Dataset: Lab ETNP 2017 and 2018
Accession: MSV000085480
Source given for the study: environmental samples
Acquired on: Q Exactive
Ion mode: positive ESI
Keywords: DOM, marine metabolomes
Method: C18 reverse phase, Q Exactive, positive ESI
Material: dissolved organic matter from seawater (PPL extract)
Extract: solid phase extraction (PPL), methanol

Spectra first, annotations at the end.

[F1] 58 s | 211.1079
87.044 (4) 107.060 (100)(C6H7N2+) 119.085 (1) 133.076 (6)(C8H9N2+) 147.081 (1) 149.071 (1)
167.082 (1) 175.087 (3) 193.097 (34)(C10H13N2O2+) 211.108 (35)(precursor)
[F2] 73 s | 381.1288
88.112 (4)(C5H14N+) 100.112 (16)(C6H14N+) 110.060 (4)(C6H8NO+) 124.076 (5)(C7H10NO+) 125.059 (4)(C7H9O2+) 136.075 (4)(C8H10NO+)
138.092 (9)(C8H12NO+) 152.071 (6)(C8H10NO2+) 164.071 (6)(C9H10NO2+) 182.081 (5)(C9H12NO3+) 185.096 (4)(C13H13O+) 197.096 (4)(C14H13O+)
218.081 (4)(C12H12NO3+) 227.071 (4)(C14H11O3+) 273.122 (5) 274.108 (7)(C15H16NO4+) 289.117 (7) 291.095 (4)
291.132 (6) 303.096 (4) 317.113 (15)(C16H17N2O5+) 318.103 (5) 319.130 (10)(C16H19N2O5+) 321.108 (12)(C15H17N2O6+)
335.087 (5)(C15H15N2O7+) 335.125 (15)(C16H19N2O6+) 337.138 (5) 345.107 (19) 345.146 (5) 346.097 (6)
363.078 (8) 363.119 (54)(C17H19N2O7+) 363.158 (13) 364.107 (19) 364.151 (7) 381.129 (100)(precursor)
[F3] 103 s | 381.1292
136.076 (4)(C8H10NO+) 143.086 (5)(C11H11+) 147.080 (4)(C10H11O+) 175.075 (4)(C11H11O2+) 194.081 (5)(C10H12NO3+) 229.085 (5)(C14H13O3+)
256.098 (5)(C15H14NO3+) 257.080 (5)(C15H13O4+) 271.098 (4) 274.108 (7)(C15H16NO4+) 275.097 (6) 277.119 (4)(C14H17N2O4+)
289.115 (5) 291.135 (6) 299.097 (9) 303.097 (6)(C15H15N2O5+) 304.082 (4)(C15H14NO6+) 317.112 (18)(C16H17N2O5+)
318.099 (6) 319.130 (10) 320.116 (4) 321.108 (13)(C15H17N2O6+) 327.091 (5) 335.084 (4)
335.122 (19) 335.161 (4) 336.110 (5) 345.105 (18) 345.145 (6) 346.094 (5)
363.077 (6) 363.119 (69)(C17H19N2O7+) 363.164 (14) 364.102 (15)(C17H18NO8+) 364.147 (7) 381.127 (100)(precursor)
[F4] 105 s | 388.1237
163.075 (12)(C10H11O2+) 173.096 (13)(C12H13O+) 177.091 (11)(C11H13O2+) 187.076 (13)(C12H11O2+) 189.091 (17)(C12H13O2+) 201.091 (13)(C13H13O2+)
203.070 (15)(C12H11O3+) 205.086 (17)(C12H13O3+) 215.070 (16)(C13H11O3+) 217.086 (22)(C13H13O3+) 219.065 (16)(C12H11O4+) 233.081 (19)(C13H13O4+)
243.065 (12)(C14H11O4+) 243.102 (20)(C15H15O3+) 245.080 (17)(C14H13O4+) 247.061 (12)(C13H11O5+) 247.098 (14) 261.076 (30)(C14H13O5+)
261.112 (14)(C15H17O4+) 263.091 (18)(C14H15O5+) 271.097 (19) 279.085 (24) 289.070 (32)(C15H13O6+) 289.107 (31)
306.098 (11)(C15H16NO6+) 307.081 (63)(C15H15O7+) 307.118 (34) 317.066 (12)(C16H13O7+) 317.102 (32) 325.092 (56)(C15H17O8+)
335.076 (56)(C16H15O8+) 335.113 (49) 353.087 (100)(C16H17O9+) 353.124 (57) 371.094 (53) 371.139 (12)
[F5] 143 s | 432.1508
173.096 (13)(C12H13O+) 201.091 (14)(C13H13O2+) 203.071 (16)(C12H11O3+) 217.087 (18)(C13H13O3+) 227.107 (14)(C15H15O2+) 231.101 (13)(C14H15O3+)
241.086 (17)(C15H13O3+) 243.101 (21)(C15H15O3+) 245.080 (25) 259.097 (23)(C15H15O4+) 263.091 (14)(C14H15O5+) 271.095 (17)
287.092 (29)(C16H15O5+) 289.107 (23)(C16H17O5+) 291.087 (19)(C15H15O6+) 305.102 (40)(C16H17O6+) 315.086 (29)(C17H15O6+) 315.123 (19)
319.081 (15)(C16H15O7+) 323.113 (23)(C16H19O7+) 333.097 (66)(C17H17O7+) 333.134 (22) 337.091 (17)(C16H17O8+) 351.070 (15)
351.108 (67)(C17H19O8+) 351.144 (14) 361.092 (45)(C18H17O8+) 361.130 (20) 369.118 (34)(C17H21O9+) 379.103 (100)(C18H19O9+)
379.141 (25) 397.112 (84) 397.148 (14) 414.117 (16)(C18H22O11+•) 414.175 (24) 415.120 (32)
[F6] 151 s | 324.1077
124.076 (2)(C7H10NO+) 152.071 (2)(C8H10NO2+) 154.086 (2)(C8H12NO2+) 161.096 (1)(C11H13O+) 168.065 (2)(C8H10NO3+) 188.107 (1)(C12H14NO+)
189.092 (2)(C12H13O2+) 190.086 (1)(C11H12NO2+) 192.065 (9)(C10H10NO3+) 194.080 (2)(C10H12NO3+) 216.102 (3)(C13H14NO2+) 218.081 (2)(C12H12NO3+)
218.118 (1)(C13H16NO2+) 232.096 (3)(C13H14NO3+) 234.111 (2) 244.097 (1)(C14H14NO3+) 250.106 (2) 252.122 (2)
260.091 (4) 260.129 (2) 261.123 (1) 262.106 (3) 262.145 (1) 264.160 (2)
278.103 (10)(C14H16NO5+) 278.141 (2) 279.134 (3) 288.088 (3)(C15H14NO5+) 288.124 (3) 296.113 (11)(C14H18NO6+)
306.098 (18)(C15H16NO6+) 306.136 (7) 306.172 (2) 307.092 (2) 307.129 (6) 324.108 (100)(precursor)
[F7] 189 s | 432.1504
189.091 (18)(C12H13O2+) 201.091 (19)(C13H13O2+) 217.085 (20)(C13H13O3+) 243.102 (19)(C15H15O3+) 259.096 (22)(C15H15O4+) 261.112 (18)(C15H17O4+)
263.090 (19) 271.098 (18) 273.080 (18) 273.109 (19) 277.107 (21)(C15H17O5+) 287.092 (31)(C16H15O5+)
287.128 (20)(C17H19O4+) 289.107 (20)(C16H17O5+) 291.087 (24)(C15H15O6+) 305.102 (43)(C16H17O6+) 307.118 (17)(C16H19O6+) 309.097 (18)(C15H17O7+)
315.086 (25)(C17H15O6+) 315.123 (31) 323.112 (29)(C16H19O7+) 333.097 (64)(C17H17O7+) 333.134 (43) 337.092 (28)(C16H17O8+)
343.118 (21) 351.107 (88)(C17H19O8+) 351.145 (34) 361.091 (40)(C18H17O8+) 361.128 (40) 369.117 (53)(C17H21O9+)
379.102 (75)(C18H19O9+) 379.140 (49) 397.113 (100)(C18H21O10+) 397.150 (34) 414.173 (22) 415.117 (31)
[F8] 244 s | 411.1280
173.096 (22)(C12H13O+) 199.112 (20)(C14H15O+) 211.112 (20)(C15H15O+) 213.091 (23)(C14H13O2+) 215.107 (27)(C14H15O2+) 227.107 (25)(C15H15O2+)
229.122 (22)(C15H17O2+) 241.086 (22)(C15H13O3+) 241.122 (22)(C16H17O2+) 243.101 (23)(C15H15O3+) 255.102 (28)(C16H15O3+) 257.117 (26)(C16H17O3+)
259.096 (28)(C15H15O4+) 269.117 (22)(C17H17O3+) 273.112 (32)(C16H17O4+) 283.097 (23)(C17H15O4+) 283.133 (23) 285.112 (21)(C17H17O4+)
287.092 (25)(C16H15O5+) 287.128 (22)(C17H19O4+) 301.107 (47)(C17H17O5+) 301.143 (24) 311.128 (24) 319.118 (28)(C17H19O6+)
329.102 (42)(C18H17O6+) 329.139 (44) 333.097 (20)(C17H17O7+) 347.113 (66)(C18H19O7+) 347.150 (31) 357.134 (26)
365.120 (38) 375.108 (39)(C19H19O8+) 375.145 (32) 393.120 (54) 393.159 (31) 411.127 (100)(precursor)
[F9] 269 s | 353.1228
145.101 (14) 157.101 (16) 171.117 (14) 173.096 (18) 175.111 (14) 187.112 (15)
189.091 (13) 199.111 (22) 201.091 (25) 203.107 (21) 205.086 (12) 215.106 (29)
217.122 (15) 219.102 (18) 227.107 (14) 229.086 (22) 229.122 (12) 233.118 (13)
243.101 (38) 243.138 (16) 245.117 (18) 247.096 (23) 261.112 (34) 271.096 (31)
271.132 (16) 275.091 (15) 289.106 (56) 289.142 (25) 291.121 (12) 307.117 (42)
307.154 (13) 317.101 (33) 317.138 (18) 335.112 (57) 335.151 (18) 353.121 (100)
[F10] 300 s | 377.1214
157.101 (3)(C12H13+) 195.117 (3)(C15H15+) 197.133 (3)(C15H17+) 199.112 (3)(C14H15O+) 201.091 (3)(C13H13O2+) 211.112 (5)(C15H15O+)
215.107 (4)(C14H15O2+) 225.092 (4)(C15H13O2+) 227.107 (4)(C15H15O2+) 239.107 (3)(C16H15O2+) 241.122 (5)(C16H17O2+) 243.101 (3)(C15H15O3+)
253.121 (4) 257.118 (4) 267.101 (4)(C17H15O3+) 267.139 (4) 269.153 (3) 271.096 (4)(C16H15O4+)
271.129 (5) 285.112 (6)(C17H17O4+) 285.149 (6) 295.097 (4)(C18H15O4+) 295.133 (3) 303.124 (3)(C17H19O5+)
313.107 (7)(C18H17O5+) 313.144 (9) 314.134 (4) 331.118 (9)(C18H19O6+) 331.155 (8) 341.107 (4)
341.138 (5) 345.096 (3)(C18H17O7+) 359.112 (12)(C19H19O7+) 359.150 (9) 360.138 (8) 377.121 (100)(precursor)
[F11] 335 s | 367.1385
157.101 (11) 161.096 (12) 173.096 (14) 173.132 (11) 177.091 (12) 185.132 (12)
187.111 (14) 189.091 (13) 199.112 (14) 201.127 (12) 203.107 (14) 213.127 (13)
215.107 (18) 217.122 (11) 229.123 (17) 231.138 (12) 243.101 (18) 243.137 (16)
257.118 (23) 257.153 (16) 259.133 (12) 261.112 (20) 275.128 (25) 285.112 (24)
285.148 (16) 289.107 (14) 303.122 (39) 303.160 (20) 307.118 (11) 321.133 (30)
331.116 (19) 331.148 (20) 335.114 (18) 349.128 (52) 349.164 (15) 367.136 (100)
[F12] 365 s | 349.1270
159.117 (6)(C12H15+) 171.081 (5)(C12H11O+) 171.117 (6)(C13H15+) 173.133 (5)(C13H17+) 187.111 (4)(C13H15O+) 197.132 (4)(C15H17+)
199.112 (7)(C14H15O+) 201.091 (8)(C13H13O2+) 213.127 (5)(C15H17O+) 215.105 (4) 219.065 (35)(C12H11O4+) 227.106 (5)
229.086 (4)(C14H13O3+) 229.123 (4)(C15H17O2+) 231.138 (4)(C15H19O2+) 239.107 (6)(C16H15O2+) 239.144 (6) 243.101 (9)(C15H15O3+)
243.138 (7)(C16H19O2+) 245.091 (5) 257.118 (10)(C16H17O3+) 257.153 (8) 267.103 (4)(C17H15O3+) 267.137 (7)
271.098 (6) 285.113 (11)(C17H17O4+) 285.149 (10) 289.109 (4) 289.143 (4) 303.122 (12)(C17H19O5+)
303.159 (12) 313.107 (4)(C18H17O5+) 317.099 (21) 331.117 (14)(C18H19O6+) 331.154 (10) 349.126 (100)(precursor)
[F13] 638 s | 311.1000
95.085 (4)(C7H11+) 109.101 (3) 121.102 (4) 123.042 (11)(C5H6F3+) 149.133 (3) 179.068 (3)
181.084 (5) 182.955 (3) 184.889 (18) 193.084 (4) 237.109 (16) 279.074 (72)(C14H10F3N2O+)
293.247 (6) 309.297 (3) 311.100 (100)(precursor)
[F14] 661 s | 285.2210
81.070 (20)(C6H9+) 91.054 (9)(C7H7+) 93.070 (30)(C7H9+) 95.086 (11)(C7H11+) 97.065 (12)(C6H9O+) 105.070 (14)(C8H9+)
107.085 (23)(C8H11+) 109.101 (29)(C8H13+) 119.085 (6)(C9H11+) 121.101 (6)(C9H13+) 123.081 (8)(C8H11O+) 123.117 (74)(C9H15+)
131.085 (4)(C10H11+) 133.101 (12)(C10H13+) 135.116 (24)(C10H15+) 145.101 (14)(C11H13+) 147.117 (9)(C11H15+) 151.112 (19)(C10H15O+)
159.117 (5)(C12H15+) 163.111 (4)(C11H15O+) 169.100 (5)(C13H13+) 173.133 (6)(C13H17+) 177.127 (8)(C12H17O+) 181.083 (5)
183.118 (5)(C14H15+) 185.134 (5) 187.147 (11)(C14H19+) 198.843 (4) 211.147 (6)(C16H19+) 225.164 (9)(C17H21+)
229.159 (5)(C16H21O+) 242.166 (7) 243.174 (36)(C17H23O+) 243.211 (22)(C18H27+) 267.211 (8)(C20H27+) 285.221 (100)(precursor)
[F15] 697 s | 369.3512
81.070 (37)(C6H9+) 83.086 (17)(C6H11+) 93.070 (11)(C7H9+) 95.085 (40)(C7H11+) 97.101 (7)(C7H13+) 105.071 (14)(C8H9+)
107.085 (13)(C8H11+) 109.101 (47)(C8H13+) 111.117 (7)(C8H15+) 119.086 (19)(C9H11+) 121.101 (18)(C9H13+) 123.117 (20)(C9H15+)
133.102 (12)(C10H13+) 135.117 (41)(C10H15+) 137.132 (12)(C10H17+) 147.117 (73)(C11H15+) 149.132 (23)(C11H17+) 161.133 (48)(C12H17+)
173.132 (6)(C13H17+) 175.148 (24)(C13H19+) 179.180 (8)(C13H23+) 189.164 (11)(C14H21+) 201.164 (12)(C15H21+) 203.180 (12)(C15H23+)
205.195 (7)(C15H25+) 209.079 (9) 215.179 (10)(C16H23+) 233.227 (8)(C17H29+) 243.210 (16)(C18H27+) 259.241 (11)(C19H31+)
273.255 (6) 288.990 (6) 359.805 (7) 369.351 (100)(precursor)
[F16] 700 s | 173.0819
78.034 (2) 86.060 (2) 91.029 (58)(C5H3N2+) 100.112 (11) 105.045 (12)(C6H5N2+) 106.053 (1)
119.060 (2) 121.063 (3) 128.143 (6) 132.056 (78)(C7H6N3+) 133.064 (6) 146.071 (12)(C8H8N3+)
150.066 (21) 156.082 (2) 173.082 (100)(precursor)

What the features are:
F1 (211.1079): Best ion formula, uncertain: C10H15N2O3+.
F2 (381.1288): Composition C17H21N2O8+; not identified further.
F3 (381.1292): Composition C17H21N2O8+; not identified further.
F4 (388.1237): Likely formula C16H18O10 ([M+NH4]+, ion C16H22NO10+).
F5 (432.1508): Likely formula C18H22O11 ([M+NH4]+, ion C18H26NO11+).
F6 (324.1077): Composition C15H18NO7+; not identified further.
F7 (432.1504): Likely formula C18H22O11 ([M+NH4]+, ion C18H26NO11+).
F8 (411.1280): Composition C19H23O10+; not identified further.
F9 (353.1228): Unknown.
F10 (377.1214): Composition C19H21O8+; not identified further. May be an in-source fragment.
F11 (367.1385): Unknown.
F12 (349.1270): Composition C18H21O7+; not identified further. May be an in-source fragment.
F13 (311.1000): Likely formula C15H13F3N2O2 ([M+H]+, ion C15H14F3N2O2+).
Possible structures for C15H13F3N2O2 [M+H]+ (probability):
COC(=O)c1cccnc1Nc1cccc(C(F)(F)F)c1C (0.34)
not listed (0.66)
F14 (285.2210): Composition C20H29O+; not identified further.
F15 (369.3512): Composition C27H45+; not identified further. Class: Steroids and steroid derivatives.
F16 (173.0819): Composition C9H9N4+; not identified further.
